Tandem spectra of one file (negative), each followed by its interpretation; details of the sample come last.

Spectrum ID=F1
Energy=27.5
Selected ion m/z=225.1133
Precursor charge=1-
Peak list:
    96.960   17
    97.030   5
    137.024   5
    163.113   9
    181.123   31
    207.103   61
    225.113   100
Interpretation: Ion formula C12H17O4-; adduct and structure open.
Peaks:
  97.030 = C5H5O2-
  137.024 = C7H5O3-
  163.113 = C11H15O-
  181.123 = C11H17O2-
  207.103 = C12H15O3-
  225.113 = precursor

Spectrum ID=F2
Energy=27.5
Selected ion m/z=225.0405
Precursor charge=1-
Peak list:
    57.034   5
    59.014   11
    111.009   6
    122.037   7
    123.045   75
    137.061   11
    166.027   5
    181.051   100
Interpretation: Ion formula C10H9O6-; adduct and structure open.
Peaks:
  57.034 = C3H5O-
  59.014 = C2H3O2-
  111.009 = C5H3O3-
  123.045 = C7H7O2-
  137.061 = C8H9O2-
  181.051 = C9H9O4-

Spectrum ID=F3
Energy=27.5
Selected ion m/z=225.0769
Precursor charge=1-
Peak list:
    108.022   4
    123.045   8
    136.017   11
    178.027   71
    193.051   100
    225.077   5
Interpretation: Ion formula C11H13O5-; adduct and structure open.
Peaks:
  123.045 = C7H7O2-
  136.017 = C7H4O3-•
  178.027 = C9H6O4-•
  193.051 = C10H9O4-
  225.077 = precursor

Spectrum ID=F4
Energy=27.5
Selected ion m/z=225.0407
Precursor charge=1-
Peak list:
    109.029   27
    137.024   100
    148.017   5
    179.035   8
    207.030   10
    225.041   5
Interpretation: Ion formula C10H9O6-; adduct and structure open.
Peaks:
  109.029 = C6H5O2-
  137.024 = C7H5O3-
  179.035 = C9H7O4-
  207.030 = C10H7O5-
  225.041 = precursor

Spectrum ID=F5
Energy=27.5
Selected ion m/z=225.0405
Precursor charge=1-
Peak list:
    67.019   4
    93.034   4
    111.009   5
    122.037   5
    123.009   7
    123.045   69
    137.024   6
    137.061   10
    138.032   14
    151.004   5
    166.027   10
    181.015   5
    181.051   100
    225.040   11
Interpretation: Ion formula C10H9O6-; adduct and structure open. Class: Benzene and substituted derivatives.
Peaks:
  67.019 = C4H3O-
  93.034 = C6H5O-
  111.009 = C5H3O3-
  123.045 = C7H7O2-
  137.024 = C7H5O3-
  137.061 = C8H9O2-
  138.032 = C7H6O3-•
  166.027 = C8H6O4-•
  181.015 = C8H5O5-
  181.051 = C9H9O4-
  225.040 = precursor

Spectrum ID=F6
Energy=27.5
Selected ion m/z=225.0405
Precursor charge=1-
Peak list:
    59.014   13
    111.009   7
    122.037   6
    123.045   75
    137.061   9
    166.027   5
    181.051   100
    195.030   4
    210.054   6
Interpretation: Ion formula C10H9O6-; adduct and structure open.
Peaks:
  59.014 = C2H3O2-
  111.009 = C5H3O3-
  123.045 = C7H7O2-
  137.061 = C8H9O2-
  181.051 = C9H9O4-
  195.030 = C9H7O5-

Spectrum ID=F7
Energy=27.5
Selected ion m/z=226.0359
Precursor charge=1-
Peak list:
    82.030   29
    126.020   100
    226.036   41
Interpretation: C9H8NO6-; most likely C9H9NO6 as [M-H]-. No structure assigned.
Chance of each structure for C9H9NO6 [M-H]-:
  0.28 CC(C(=O)O)C(=O)OCN1C(=O)C=CC1=O
  0.09 4-[(2,5-dioxopyrrol-1-yl)methoxy]-4-oxobutanoic acid, O=C(O)CCC(=O)OCN1C(=O)C=CC1=O
  0.63 not listed
Peaks:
  82.030 = C4H4NO-
  126.020 = C5H4NO3-
  226.036 = precursor

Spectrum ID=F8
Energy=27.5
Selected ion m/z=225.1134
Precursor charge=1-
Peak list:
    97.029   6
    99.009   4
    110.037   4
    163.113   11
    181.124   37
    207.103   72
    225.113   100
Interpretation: Ion formula C12H17O4-; adduct and structure open.
Peaks:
  97.029 = C5H5O2-
  99.009 = C4H3O3-
  163.113 = C11H15O-
  181.124 = C11H17O2-
  207.103 = C12H15O3-
  225.113 = precursor

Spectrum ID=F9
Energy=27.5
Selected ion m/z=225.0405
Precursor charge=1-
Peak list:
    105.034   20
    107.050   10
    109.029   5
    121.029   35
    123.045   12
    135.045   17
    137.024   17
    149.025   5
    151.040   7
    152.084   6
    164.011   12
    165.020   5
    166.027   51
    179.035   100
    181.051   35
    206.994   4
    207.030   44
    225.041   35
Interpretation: Ion formula C10H9O6-; adduct and structure open.
Peaks:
  105.034 = C7H5O-
  107.050 = C7H7O-
  109.029 = C6H5O2-
  121.029 = C7H5O2-
  123.045 = C7H7O2-
  135.045 = C8H7O2-
  137.024 = C7H5O3-
  149.025 = C8H5O3-
  151.040 = C8H7O3-
  165.020 = C8H5O4-
  166.027 = C8H6O4-•
  179.035 = C9H7O4-
  181.051 = C9H9O4-
  207.030 = C10H7O5-
  225.041 = precursor

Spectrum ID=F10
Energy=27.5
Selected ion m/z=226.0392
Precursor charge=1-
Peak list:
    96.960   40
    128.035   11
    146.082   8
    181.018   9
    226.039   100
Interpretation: C6H12NO6S-; most likely C6H13NO6S as [M-H]-. No structure assigned.
Chance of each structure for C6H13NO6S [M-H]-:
  0.15 CC(C)(COS(=O)(=O)O)C(O)C(N)=O (in silico)
  0.85 not listed
Peaks:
  96.960 = HO4S-
  128.035 = C5H6NO3-
  146.082 = C6H12NO3-
  181.018 = C5H9O5S-
  226.039 = precursor

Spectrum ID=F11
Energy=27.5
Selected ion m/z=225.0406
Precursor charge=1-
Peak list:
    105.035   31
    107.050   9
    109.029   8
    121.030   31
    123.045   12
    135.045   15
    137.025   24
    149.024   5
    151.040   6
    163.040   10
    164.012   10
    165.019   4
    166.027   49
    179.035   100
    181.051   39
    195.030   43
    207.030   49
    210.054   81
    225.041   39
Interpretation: Ion formula C10H9O6-; adduct and structure open.
Peaks:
  105.035 = C7H5O-
  107.050 = C7H7O-
  109.029 = C6H5O2-
  121.030 = C7H5O2-
  123.045 = C7H7O2-
  135.045 = C8H7O2-
  137.025 = C7H5O3-
  149.024 = C8H5O3-
  151.040 = C8H7O3-
  163.040 = C9H7O3-
  165.019 = C8H5O4-
  166.027 = C8H6O4-•
  179.035 = C9H7O4-
  181.051 = C9H9O4-
  195.030 = C9H7O5-
  207.030 = C10H7O5-
  225.041 = precursor

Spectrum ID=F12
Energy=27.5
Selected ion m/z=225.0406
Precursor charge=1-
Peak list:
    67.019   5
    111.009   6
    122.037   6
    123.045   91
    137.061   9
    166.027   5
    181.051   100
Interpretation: Ion formula C10H9O6-; adduct and structure open. Class: Benzene and substituted derivatives.
Peaks:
  67.019 = C4H3O-
  111.009 = C5H3O3-
  123.045 = C7H7O2-
  137.061 = C8H9O2-
  181.051 = C9H9O4-

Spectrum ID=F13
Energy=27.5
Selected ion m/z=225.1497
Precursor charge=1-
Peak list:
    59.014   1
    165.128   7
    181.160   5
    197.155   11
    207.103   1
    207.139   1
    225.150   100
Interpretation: Ion formula C13H21O3-; adduct and structure open.
Peaks:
  59.014 = C2H3O2-
  165.128 = C11H17O-
  181.160 = C12H21O-
  197.155 = C12H21O2-
  207.139 = C13H19O2-
  225.150 = precursor

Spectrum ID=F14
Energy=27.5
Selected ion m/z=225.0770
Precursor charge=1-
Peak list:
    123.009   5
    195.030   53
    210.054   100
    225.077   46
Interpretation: Ion formula C11H13O5-; adduct and structure open.
Peaks:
  195.030 = C9H7O5-
  210.054 = C10H10O5-•
  225.077 = precursor

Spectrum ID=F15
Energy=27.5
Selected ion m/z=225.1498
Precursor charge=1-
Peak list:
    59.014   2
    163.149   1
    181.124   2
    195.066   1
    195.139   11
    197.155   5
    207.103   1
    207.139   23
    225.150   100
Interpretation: Ion formula C13H21O3-; adduct and structure open.
Peaks:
  59.014 = C2H3O2-
  163.149 = C12H19-
  181.124 = C11H17O2-
  195.139 = C12H19O2-
  197.155 = C12H21O2-
  207.139 = C13H19O2-
  225.150 = precursor

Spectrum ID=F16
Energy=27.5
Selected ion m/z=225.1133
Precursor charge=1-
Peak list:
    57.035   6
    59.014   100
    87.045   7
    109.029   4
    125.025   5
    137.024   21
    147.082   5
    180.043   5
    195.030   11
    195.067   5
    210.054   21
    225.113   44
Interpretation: Ion formula C12H17O4-; adduct and structure open.
Peaks:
  57.035 = C3H5O-
  59.014 = C2H3O2-
  87.045 = C4H7O2-
  109.029 = C6H5O2-
  125.025 = C6H5O3-
  137.024 = C7H5O3-
  147.082 = C10H11O-
  195.067 = C10H11O4-
  225.113 = precursor

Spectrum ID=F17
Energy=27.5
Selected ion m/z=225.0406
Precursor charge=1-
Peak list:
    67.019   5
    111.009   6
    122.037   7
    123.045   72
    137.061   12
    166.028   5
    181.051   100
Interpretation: Ion formula C10H9O6-; adduct and structure open.
Peaks:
  67.019 = C4H3O-
  111.009 = C5H3O3-
  123.045 = C7H7O2-
  137.061 = C8H9O2-
  181.051 = C9H9O4-

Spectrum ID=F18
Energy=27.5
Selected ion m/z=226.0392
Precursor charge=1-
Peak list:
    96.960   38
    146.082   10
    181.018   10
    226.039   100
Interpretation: C6H12NO6S-; most likely C6H13NO6S as [M-H]-. No structure assigned.
Chance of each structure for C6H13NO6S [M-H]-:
  0.15 CC(C)(COS(=O)(=O)O)C(O)C(N)=O (in silico)
  0.85 not listed
Peaks:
  96.960 = HO4S-
  146.082 = C6H12NO3-
  181.018 = C5H9O5S-
  226.039 = precursor

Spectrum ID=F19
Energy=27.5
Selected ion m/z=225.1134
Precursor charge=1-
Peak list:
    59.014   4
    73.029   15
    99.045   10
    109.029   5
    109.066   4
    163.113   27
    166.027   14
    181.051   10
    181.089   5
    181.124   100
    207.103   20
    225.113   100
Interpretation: Ion formula C12H17O4-; adduct and structure open.
Peaks:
  59.014 = C2H3O2-
  73.029 = C3H5O2-
  99.045 = C5H7O2-
  109.029 = C6H5O2-
  109.066 = C7H9O-
  163.113 = C11H15O-
  181.051 = C9H9O4-
  181.124 = C11H17O2-
  207.103 = C12H15O3-
  225.113 = precursor

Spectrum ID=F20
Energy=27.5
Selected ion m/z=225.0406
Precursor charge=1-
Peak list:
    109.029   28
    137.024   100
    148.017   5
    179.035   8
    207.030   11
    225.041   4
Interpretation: Ion formula C10H9O6-; adduct and structure open.
Peaks:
  109.029 = C6H5O2-
  137.024 = C7H5O3-
  179.035 = C9H7O4-
  207.030 = C10H7O5-
  225.041 = precursor

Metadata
Species named by the depositors: Coptis chinensis
Mass spectrometer: Q Exactive
Project: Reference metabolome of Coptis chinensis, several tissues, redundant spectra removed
